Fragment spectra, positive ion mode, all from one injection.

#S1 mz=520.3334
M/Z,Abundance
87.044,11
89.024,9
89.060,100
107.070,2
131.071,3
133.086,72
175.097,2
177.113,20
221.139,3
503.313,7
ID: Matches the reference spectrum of undecaethylene glycol. Formula C22H46O12, ion [M+NH4]+, structure OCCOCCOCCOCCOCCOCCOCCOCCOCCOCCOCCO. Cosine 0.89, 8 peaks. Observed at 4.5 min.
Peak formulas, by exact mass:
  221.139 C10H21O5+ (*CCOCCOCCOCCOCCO)
  177.113 C8H17O4+ (*CCOCCOCCOCCO)
  175.097 C8H15O4+
  131.071 C6H11O3+
  89.060 C4H9O2+ (*CCOCCO)
  87.044 C4H7O2+

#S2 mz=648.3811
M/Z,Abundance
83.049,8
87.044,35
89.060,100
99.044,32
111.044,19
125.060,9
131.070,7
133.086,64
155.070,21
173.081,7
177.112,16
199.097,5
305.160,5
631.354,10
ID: Ion C28H58NO15+, likely [M+NH4]+ of C28H54O15; structure open. Observed at 4.5 min.
Chance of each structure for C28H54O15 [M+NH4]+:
  OCCOCCOCCOCCOCCOCCOC1COC2C(OCCOCCOCCOCCOCCO)COC12 (in silico) (0.14)
  something else (0.86)
Peak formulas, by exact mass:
  631.354 C28H55O15+ loss of NH3
  305.160 C14H25O7+
  199.097 C10H15O4+
  177.112 C8H17O4+
  173.081 C8H13O4+
  155.070 C8H11O3+
  131.070 C6H11O3+
  125.060 C7H9O2+
  111.044 C6H7O2+
  99.044 C5H7O2+
  89.060 C4H9O2+
  87.044 C4H7O2+
  83.049 C5H7O+

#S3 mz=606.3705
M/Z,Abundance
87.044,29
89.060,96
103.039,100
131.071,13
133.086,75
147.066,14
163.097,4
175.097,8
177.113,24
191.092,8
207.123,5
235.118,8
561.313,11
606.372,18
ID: Ion C26H56NO14+, likely [M+NH4]+ of C26H52O14; structure open. Observed at 4.5 min.
Chance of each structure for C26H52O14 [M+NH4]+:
  CCOC(=O)COCCOCCOCCOCCOCCOCCOCCOCCOCCOCCOCCO (in silico) (0.11)
  COC(=O)CCOCCOCCOCCOCCOCCOCCOCCOCCOCCOCCOCCO (0.06)
  something else (0.83)
Peak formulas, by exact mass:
  606.372 precursor
  561.313 C24H49O14+ loss of C2H7N
  235.118 C10H19O6+
  207.123 C9H19O5+
  191.092 C8H15O5+
  177.113 C8H17O4+
  175.097 C8H15O4+
  163.097 C7H15O4+
  147.066 C6H11O4+
  131.071 C6H11O3+
  103.039 C4H7O3+
  89.060 C4H9O2+
  87.044 C4H7O2+

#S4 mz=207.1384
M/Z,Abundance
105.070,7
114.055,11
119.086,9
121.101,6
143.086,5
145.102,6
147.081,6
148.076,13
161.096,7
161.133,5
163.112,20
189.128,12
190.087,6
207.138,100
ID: Ion formula C13H19O2+; adduct and structure open. Observed at 4.4 min.
Peak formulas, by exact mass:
  207.138 precursor
  189.128 C13H17O+ loss of H2O
  163.112 C11H15O+ loss of C2H4O
  161.133 C12H17+ loss of CH2O2
  161.096 C11H13O+ loss of C2H6O
  147.081 C10H11O+ loss of C3H8O
  145.102 C11H13+ loss of C2H6O2
  143.086 C11H11+ loss of C2H8O2
  121.101 C9H13+ loss of C4H6O2
  119.086 C9H11+ loss of C4H8O2
  105.070 C8H9+ loss of C5H10O2

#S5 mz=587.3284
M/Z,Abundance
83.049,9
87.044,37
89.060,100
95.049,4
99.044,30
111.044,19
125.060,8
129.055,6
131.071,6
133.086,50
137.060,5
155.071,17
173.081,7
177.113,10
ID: Ion formula C26H51O14+; adduct and structure open. Observed at 4.4 min.
Peak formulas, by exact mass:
  177.113 C8H17O4+
  173.081 C8H13O4+
  155.071 C8H11O3+
  137.060 C8H9O2+
  131.071 C6H11O3+
  129.055 C6H9O3+
  125.060 C7H9O2+
  111.044 C6H7O2+
  99.044 C5H7O2+
  95.049 C6H7O+
  89.060 C4H9O2+
  87.044 C4H7O2+
  83.049 C5H7O+

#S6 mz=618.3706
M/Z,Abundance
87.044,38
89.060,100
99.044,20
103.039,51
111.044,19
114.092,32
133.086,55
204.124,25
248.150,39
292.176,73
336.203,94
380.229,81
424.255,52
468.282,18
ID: Best ion formula, uncertain: C27H56NO14+. Observed at 4.5 min.
Peak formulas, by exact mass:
  468.282 C21H42NO10+ loss of C6H14O4
  424.255 C19H38NO9+ loss of C8H18O5
  380.229 C17H34NO8+
  336.203 C15H30NO7+
  292.176 C13H26NO6+
  248.150 C11H22NO5+
  204.124 C9H18NO4+
  114.092 C6H12NO+
  111.044 C6H7O2+
  103.039 C4H7O3+
  99.044 C5H7O2+
  89.060 C4H9O2+
  87.044 C4H7O2+

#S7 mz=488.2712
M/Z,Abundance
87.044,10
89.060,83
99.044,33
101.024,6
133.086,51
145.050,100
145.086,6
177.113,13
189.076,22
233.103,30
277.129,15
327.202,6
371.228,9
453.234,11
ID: Ion C20H42NO12+, likely [M+NH4]+ of C20H38O12; structure open. Observed at 4.5 min.
Chance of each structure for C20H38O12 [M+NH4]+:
  O=C(O)CCC(=O)OCCOCCOCCOCCOCCOCCOCCOCCO (in silico) (0.19)
  something else (0.81)
Peak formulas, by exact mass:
  453.234 C20H37O11+ loss of H2O + NH3
  371.228 C16H35O9+ loss of C4H7NO3
  327.202 C14H31O8+ loss of C6H11NO4
  233.103 C10H17O6+
  189.076 C8H13O5+
  177.113 C8H17O4+
  145.086 C7H13O3+
  145.050 C6H9O4+
  101.024 C4H5O3+
  99.044 C5H7O2+
  89.060 C4H9O2+
  87.044 C4H7O2+

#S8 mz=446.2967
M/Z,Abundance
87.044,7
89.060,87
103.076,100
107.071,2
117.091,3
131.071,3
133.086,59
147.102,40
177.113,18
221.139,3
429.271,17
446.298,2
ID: Ion C19H44NO10+, likely [M+NH4]+ of C19H40O10; structure open. Observed at 4.4 min.
Chance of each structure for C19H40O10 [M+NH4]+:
  nonaethylene glycol monomethyl ether, COCCOCCOCCOCCOCCOCCOCCOCCOCCO (0.50)
  something else (0.50)
Peak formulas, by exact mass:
  446.298 precursor
  429.271 C19H41O10+ loss of NH3
  177.113 C8H17O4+
  147.102 C7H15O3+
  103.076 C5H11O2+
  89.060 C4H9O2+
  87.044 C4H7O2+

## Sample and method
Source given for the study: environmental samples
MS platform: Q Exactive
Preparation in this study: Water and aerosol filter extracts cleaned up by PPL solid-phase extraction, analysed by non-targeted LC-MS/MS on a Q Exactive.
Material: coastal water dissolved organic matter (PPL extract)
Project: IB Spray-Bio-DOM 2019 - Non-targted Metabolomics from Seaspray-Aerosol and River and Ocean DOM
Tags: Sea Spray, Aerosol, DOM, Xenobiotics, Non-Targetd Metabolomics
